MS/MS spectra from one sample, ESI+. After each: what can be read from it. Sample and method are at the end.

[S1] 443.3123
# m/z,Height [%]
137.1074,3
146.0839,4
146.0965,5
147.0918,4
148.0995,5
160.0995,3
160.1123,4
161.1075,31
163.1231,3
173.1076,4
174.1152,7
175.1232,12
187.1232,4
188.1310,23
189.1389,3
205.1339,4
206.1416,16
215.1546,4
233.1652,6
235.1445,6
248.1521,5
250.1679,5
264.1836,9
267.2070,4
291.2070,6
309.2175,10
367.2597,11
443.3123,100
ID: Level 4: C23H42N2O6 | [M+H]+. tR 370 s.
Peaks: 137.1074 C8H13N2+; 146.0839 C9H10N2+•; 146.0965 C10H12N+; 147.0918 C9H11N2+; 148.0995 C9H12N2+•; 160.1123 C11H14N+; 161.1075 C10H13N2+; 163.1231 C10H15N2+; 173.1076 C11H13N2+; 174.1152 C11H14N2+•; 175.1232 C11H15N2+; 187.1232 C12H15N2+; 188.1310 C12H16N2+•; 189.1389 C12H17N2+; 205.1339 C12H17N2O+; 206.1416 C12H18N2O+•; 215.1546 C14H19N2+; 233.1652 C14H21N2O+; 235.1445 C13H19N2O2+; 250.1679 C14H22N2O2+•; 264.1836 C15H24N2O2+•; 267.2070 C15H27N2O2+; 309.2175 C17H29N2O3+; 367.2597 C20H35N2O4+; 443.3123 precursor

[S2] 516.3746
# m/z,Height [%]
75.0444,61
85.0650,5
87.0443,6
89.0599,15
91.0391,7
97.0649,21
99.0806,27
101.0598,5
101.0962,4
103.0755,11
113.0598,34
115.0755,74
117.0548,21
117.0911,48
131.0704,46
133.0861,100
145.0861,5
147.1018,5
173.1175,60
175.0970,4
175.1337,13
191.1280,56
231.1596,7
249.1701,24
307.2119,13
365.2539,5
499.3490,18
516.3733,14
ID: C24H54NO10+; most likely C24H50O10 as [M+NH4]+. No structure assigned. tR 388 s.
Peaks: 75.0444 C3H7O2+; 85.0650 C5H9O+; 87.0443 C4H7O2+; 89.0599 C4H9O2+; 91.0391 C3H7O3+; 97.0649 C6H9O+; 99.0806 C6H11O+; 101.0598 C5H9O2+; 101.0962 C6H13O+; 103.0755 C5H11O2+; 113.0598 C6H9O2+; 115.0755 C6H11O2+; 117.0548 C5H9O3+; 117.0911 C6H13O2+; 131.0704 C6H11O3+; 145.0861 C7H13O3+; 147.1018 C7H15O3+; 173.1175 C9H17O3+; 175.1337 C9H19O3+; 191.1280 C9H19O4+; 231.1596 C12H23O4+; 249.1701 C12H25O5+; 499.3490 C24H51O10+; 516.3733 precursor

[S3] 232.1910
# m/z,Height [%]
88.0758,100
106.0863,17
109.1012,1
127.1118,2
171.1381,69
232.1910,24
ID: Composition C12H26NO3+; not identified further. tR 378 s.
Peaks: 88.0758 C4H10NO+; 106.0863 C4H12NO2+; 171.1381 C10H19O2+; 232.1910 precursor

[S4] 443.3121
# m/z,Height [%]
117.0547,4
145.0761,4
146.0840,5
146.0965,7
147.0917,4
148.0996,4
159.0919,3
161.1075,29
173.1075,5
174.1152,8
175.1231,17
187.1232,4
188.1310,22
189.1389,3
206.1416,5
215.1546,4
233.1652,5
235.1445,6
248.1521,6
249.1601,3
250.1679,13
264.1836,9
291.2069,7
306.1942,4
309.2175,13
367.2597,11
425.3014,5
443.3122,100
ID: C23H43N2O6+ fits the precursor and fragments; [M+H]+ of C23H42N2O6. Structure not assigned. tR 388 s.
Peaks: 117.0547 C5H9O3+; 145.0761 C9H9N2+; 146.0840 C9H10N2+•; 146.0965 C10H12N+; 147.0917 C9H11N2+; 148.0996 C9H12N2+•; 159.0919 C10H11N2+; 161.1075 C10H13N2+; 173.1075 C11H13N2+; 174.1152 C11H14N2+•; 175.1231 C11H15N2+; 187.1232 C12H15N2+; 188.1310 C12H16N2+•; 189.1389 C12H17N2+; 206.1416 C12H18N2O+•; 215.1546 C14H19N2+; 233.1652 C14H21N2O+; 235.1445 C13H19N2O2+; 250.1679 C14H22N2O2+•; 264.1836 C15H24N2O2+•; 309.2175 C17H29N2O3+; 367.2597 C20H35N2O4+; 425.3014 C23H41N2O5+; 443.3122 precursor

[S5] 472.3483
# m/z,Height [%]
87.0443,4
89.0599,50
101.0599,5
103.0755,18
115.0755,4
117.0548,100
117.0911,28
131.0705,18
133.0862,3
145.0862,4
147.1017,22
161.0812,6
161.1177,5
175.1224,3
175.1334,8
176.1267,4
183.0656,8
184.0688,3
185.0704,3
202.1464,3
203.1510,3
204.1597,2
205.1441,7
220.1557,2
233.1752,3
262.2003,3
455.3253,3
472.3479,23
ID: C22H50NO9+; most likely C22H46O9 as [M+NH4]+. No structure assigned. Class: Organooxygen compounds. tR 390 s.
Peaks: 87.0443 C4H7O2+; 89.0599 C4H9O2+; 101.0599 C5H9O2+; 103.0755 C5H11O2+; 117.0548 C5H9O3+; 117.0911 C6H13O2+; 131.0705 C6H11O3+; 147.1017 C7H15O3+; 161.0812 C7H13O4+; 161.1177 C8H17O3+; 175.1334 C9H19O3+; 183.0656 C9H11O4+; 205.1441 C10H21O4+; 472.3479 precursor

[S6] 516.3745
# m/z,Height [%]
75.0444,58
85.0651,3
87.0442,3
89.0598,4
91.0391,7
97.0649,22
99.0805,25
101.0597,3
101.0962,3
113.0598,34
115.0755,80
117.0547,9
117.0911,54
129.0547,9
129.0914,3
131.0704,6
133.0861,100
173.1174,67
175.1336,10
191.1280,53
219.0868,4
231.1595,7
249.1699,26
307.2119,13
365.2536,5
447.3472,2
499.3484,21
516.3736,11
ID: C24H54NO10+; most likely C24H50O10 as [M+NH4]+. No structure assigned. tR 382 s.
Peaks: 75.0444 C3H7O2+; 89.0598 C4H9O2+; 91.0391 C3H7O3+; 97.0649 C6H9O+; 99.0805 C6H11O+; 113.0598 C6H9O2+; 115.0755 C6H11O2+; 117.0547 C5H9O3+; 117.0911 C6H13O2+; 129.0547 C6H9O3+; 131.0704 C6H11O3+; 173.1174 C9H17O3+; 175.1336 C9H19O3+; 191.1280 C9H19O4+; 231.1595 C12H23O4+; 249.1699 C12H25O5+; 499.3484 C24H51O10+; 516.3736 precursor

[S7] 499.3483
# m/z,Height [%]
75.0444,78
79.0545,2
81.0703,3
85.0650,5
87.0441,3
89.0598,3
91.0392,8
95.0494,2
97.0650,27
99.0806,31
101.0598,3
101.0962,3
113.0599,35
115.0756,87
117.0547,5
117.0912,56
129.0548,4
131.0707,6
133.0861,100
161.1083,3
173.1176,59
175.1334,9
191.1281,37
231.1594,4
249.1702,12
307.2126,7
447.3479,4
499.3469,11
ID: C24H51O10+; most likely C24H50O10 as [M+H]+. No structure assigned. tR 382 s.
Peaks: 75.0444 C3H7O2+; 85.0650 C5H9O+; 91.0392 C3H7O3+; 97.0650 C6H9O+; 99.0806 C6H11O+; 113.0599 C6H9O2+; 115.0756 C6H11O2+; 117.0547 C5H9O3+; 117.0912 C6H13O2+; 131.0707 C6H11O3+; 173.1176 C9H17O3+; 175.1334 C9H19O3+; 191.1281 C9H19O4+; 249.1702 C12H25O5+; 307.2126 C15H31O6+; 499.3469 precursor

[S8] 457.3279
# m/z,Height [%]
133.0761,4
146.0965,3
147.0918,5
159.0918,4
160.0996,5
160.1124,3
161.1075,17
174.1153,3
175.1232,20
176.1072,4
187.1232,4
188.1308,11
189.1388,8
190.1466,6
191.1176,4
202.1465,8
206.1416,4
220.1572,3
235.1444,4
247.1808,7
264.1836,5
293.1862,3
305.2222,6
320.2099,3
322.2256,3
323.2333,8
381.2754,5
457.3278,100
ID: Ion formula probably C24H45N2O6+. tR 368 s.
Peaks: 146.0965 C10H12N+; 147.0918 C9H11N2+; 159.0918 C10H11N2+; 160.0996 C10H12N2+•; 160.1124 C11H14N+; 161.1075 C10H13N2+; 174.1153 C11H14N2+•; 175.1232 C11H15N2+; 176.1072 C11H14NO+; 187.1232 C12H15N2+; 188.1308 C12H16N2+•; 189.1388 C12H17N2+; 190.1466 C12H18N2+•; 191.1176 C11H15N2O+; 202.1465 C13H18N2+•; 206.1416 C12H18N2O+•; 220.1572 C13H20N2O+•; 235.1444 C13H19N2O2+; 247.1808 C15H23N2O+; 264.1836 C15H24N2O2+•; 322.2256 C18H30N2O3+•; 323.2333 C18H31N2O3+; 381.2754 C21H37N2O4+; 457.3278 precursor

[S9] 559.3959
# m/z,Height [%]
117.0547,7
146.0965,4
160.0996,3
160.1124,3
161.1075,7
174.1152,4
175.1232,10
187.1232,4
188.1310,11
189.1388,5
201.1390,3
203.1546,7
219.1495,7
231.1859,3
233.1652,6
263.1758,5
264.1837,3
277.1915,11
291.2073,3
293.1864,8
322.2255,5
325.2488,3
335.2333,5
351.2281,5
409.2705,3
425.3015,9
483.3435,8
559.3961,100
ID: Formula C29H54N2O8 ([M+H]+), rings plus double bonds: 4. No structure assigned. tR 372 s.
Peaks: 117.0547 C5H9O3+; 146.0965 C10H12N+; 160.0996 C10H12N2+•; 160.1124 C11H14N+; 161.1075 C10H13N2+; 174.1152 C11H14N2+•; 175.1232 C11H15N2+; 187.1232 C12H15N2+; 188.1310 C12H16N2+•; 189.1388 C12H17N2+; 201.1390 C13H17N2+; 203.1546 C13H19N2+; 219.1495 C13H19N2O+; 231.1859 C15H23N2+; 233.1652 C14H21N2O+; 263.1758 C15H23N2O2+; 264.1837 C15H24N2O2+•; 277.1915 C16H25N2O2+; 291.2073 C17H27N2O2+; 293.1864 C16H25N2O3+; 322.2255 C18H30N2O3+•; 325.2488 C18H33N2O3+; 425.3015 C23H41N2O5+; 483.3435 C26H47N2O6+; 559.3961 precursor

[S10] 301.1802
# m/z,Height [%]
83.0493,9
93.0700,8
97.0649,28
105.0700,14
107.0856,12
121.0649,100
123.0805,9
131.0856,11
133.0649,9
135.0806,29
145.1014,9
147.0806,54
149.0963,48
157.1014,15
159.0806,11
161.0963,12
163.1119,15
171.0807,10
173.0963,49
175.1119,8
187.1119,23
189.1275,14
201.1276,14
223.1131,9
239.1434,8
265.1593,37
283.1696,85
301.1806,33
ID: C19H25O3+; most likely C19H24O3 as [M+H]+. No structure assigned. tR 391 s.
Peaks: 83.0493 C5H7O+; 93.0700 C7H9+; 97.0649 C6H9O+; 105.0700 C8H9+; 107.0856 C8H11+; 121.0649 C8H9O+; 123.0805 C8H11O+; 131.0856 C10H11+; 133.0649 C9H9O+; 135.0806 C9H11O+; 145.1014 C11H13+; 147.0806 C10H11O+; 149.0963 C10H13O+; 157.1014 C12H13+; 159.0806 C11H11O+; 161.0963 C11H13O+; 163.1119 C11H15O+; 171.0807 C12H11O+; 173.0963 C12H13O+; 175.1119 C12H15O+; 187.1119 C13H15O+; 189.1275 C13H17O+; 201.1276 C14H17O+; 223.1131 C16H15O+; 239.1434 C17H19O+; 265.1593 C19H21O+; 283.1696 C19H23O2+; 301.1806 precursor
Chance of each structure for C19H24O3 [M+H]+: CC12C=CC(=O)C=C1CCC1C2C(O)CC2(C)C(=O)CCC12 (0.15); CC12C=CC(=O)CC1=CC(O)C1C2CCC2(C)C(=O)CCC12 (0.04); CC12C=CC(=O)C=C1CCC1C2CC(O)C2(C)C(=O)CCC12 (0.03); 14-Hydroxyandrosta-1,4-diene-3,17-dione, CC12C=CC(=O)C=C1CCC1C2CCC2(C)C(=O)CCC12O (0.03); other (0.75)

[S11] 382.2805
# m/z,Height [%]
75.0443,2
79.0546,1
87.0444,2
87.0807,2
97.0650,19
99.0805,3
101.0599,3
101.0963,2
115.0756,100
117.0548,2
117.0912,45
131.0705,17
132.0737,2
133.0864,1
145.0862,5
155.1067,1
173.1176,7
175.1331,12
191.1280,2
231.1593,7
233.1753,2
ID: C18H40NO7+; most likely C18H36O7 as [M+NH4]+. No structure assigned. Class: Organooxygen compounds. tR 379 s.
Peaks: 97.0650 C6H9O+; 115.0756 C6H11O2+; 117.0912 C6H13O2+; 131.0705 C6H11O3+; 145.0862 C7H13O3+; 173.1176 C9H17O3+; 175.1331 C9H19O3+
Chance of each structure for C18H36O7 [M+NH4]+: CC(O)COC(C)COC(C)COC(C)COC(C)COCC1CO1 (in silico) (0.07); CC(O)COC(C)COCC(C)OCC(C)OCC1COC(C)(C)O1 (0.04); CC(=O)COCC(C)OCC(C)OCC(C)OCC(C)OCC(C)O (in silico) (0.03); other (0.86)

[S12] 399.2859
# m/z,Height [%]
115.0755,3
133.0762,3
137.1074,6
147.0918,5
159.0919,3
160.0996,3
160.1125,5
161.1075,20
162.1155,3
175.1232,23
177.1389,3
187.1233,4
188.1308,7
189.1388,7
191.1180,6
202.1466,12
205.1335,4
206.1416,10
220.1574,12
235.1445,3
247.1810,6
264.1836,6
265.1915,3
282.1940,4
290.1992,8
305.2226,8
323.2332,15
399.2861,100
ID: Level 4: C21H38N2O5 | [M+H]+. tR 367 s.
Peaks: 115.0755 C6H11O2+; 137.1074 C8H13N2+; 147.0918 C9H11N2+; 159.0919 C10H11N2+; 160.0996 C10H12N2+•; 160.1125 C11H14N+; 161.1075 C10H13N2+; 162.1155 C10H14N2+•; 175.1232 C11H15N2+; 177.1389 C11H17N2+; 187.1233 C12H15N2+; 188.1308 C12H16N2+•; 189.1388 C12H17N2+; 191.1180 C11H15N2O+; 202.1466 C13H18N2+•; 205.1335 C12H17N2O+; 206.1416 C12H18N2O+•; 220.1574 C13H20N2O+•; 264.1836 C15H24N2O2+•; 265.1915 C15H25N2O2+; 282.1940 C15H26N2O3+•; 305.2226 C18H29N2O2+; 323.2332 C18H31N2O3+; 399.2861 precursor

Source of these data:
Source given for the study: environmental samples
Mass spectrometer: Q Exactive
Material: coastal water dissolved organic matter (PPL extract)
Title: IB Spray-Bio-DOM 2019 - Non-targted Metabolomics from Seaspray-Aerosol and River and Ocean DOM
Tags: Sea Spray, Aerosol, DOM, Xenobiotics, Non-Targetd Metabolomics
